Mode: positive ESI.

{"Title": "S1", "Pepmass": 212.1761, "Z": "1+", "ms2": [[124.0761, 5, "C7H10NO+"], [140.1436, 24, "C9H18N+"], [152.0704, 6], [152.1071, 9, "C9H14NO+"], [152.1435, 29, "C10H18N+"], [162.0553, 5], [163.0588, 6], [180.1021, 16], [195.1494, 13, "C11H19N2O+"], [212.1770, 100, "C11H22N3O+ (precursor)"]]}
Result: Composition C11H22N3O+; not identified further. RT 323 s.
Possible structures for C11H21N3O [M+H]+ (probability): 6-epi-monanchorin, CCCCCC1OC2CCC1NC(=N)N2 11% | something else 89%

{"Title": "S2", "Pepmass": 336.1114, "Z": "1+", "ms2": [[87.0443, 12, "C4H7O2+"], [115.0391, 100, "C5H7O3+"], [119.0163, 62, "C4H7O2S+"], [162.0585, 13, "C6H12NO2S+"], [205.0532, 25, "C8H13O4S+"], [212.0380, 16], [222.0800, 8, "C8H16NO4S+"], [244.0639, 13, "C10H14NO4S+"], [276.0904, 22, "C11H18NO5S+"], [304.0862, 10, "C12H18NO6S+"]]}
Result: Ion C13H22NO7S+, likely [M+H]+ of C13H21NO7S; structure open. RT 324 s.
Possible structures for C13H21NO7S [M+H]+ (probability): COC(=O)CCSCC(NC(=O)CCC(=O)OC)C(=O)OC (in silico) 17% | something else 83%

{"Title": "S3", "Pepmass": 218.1390, "Z": "1+", "ms2": [[95.0856, 9, "C7H11+"], [123.0806, 23, "C8H11O+"], [141.0913, 5, "C8H13O2+"], [151.0756, 100, "C9H11O2+"], [155.1069, 26, "C9H15O2+"], [169.0862, 10, "C9H13O3+"], [183.1019, 17, "C10H15O3+"], [186.0552, 6], [187.0967, 10, "C9H15O4+"], [201.1123, 24, "C10H17O4+"]]}
Result: Composition C10H20NO4+; not identified further. RT 326 s.

{"Title": "S4", "Pepmass": 458.2000, "Z": "1+", "ms2": [[87.0443, 54, "C4H7O2+"], [117.0548, 100, "C5H9O3+"], [345.1339, 33, "C19H21O6+"], [363.1446, 30, "C19H23O7+"], [373.1285, 26, "C20H21O7+"], [377.1631, 24], [391.1399, 34, "C20H23O8+"], [405.1549, 39, "C21H25O8+"], [409.1531, 26], [423.1694, 49]]}
Result: Ion C21H32NO10+, likely [M+NH4]+ of C21H28O10; structure open. RT 326 s.

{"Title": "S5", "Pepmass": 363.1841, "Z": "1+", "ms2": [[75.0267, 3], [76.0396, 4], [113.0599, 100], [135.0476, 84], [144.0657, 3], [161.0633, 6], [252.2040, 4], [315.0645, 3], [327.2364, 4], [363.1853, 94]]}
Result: Unknown. RT 327 s.

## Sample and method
Source given for the study: environmental samples
Mass spectrometer: Q Exactive
Run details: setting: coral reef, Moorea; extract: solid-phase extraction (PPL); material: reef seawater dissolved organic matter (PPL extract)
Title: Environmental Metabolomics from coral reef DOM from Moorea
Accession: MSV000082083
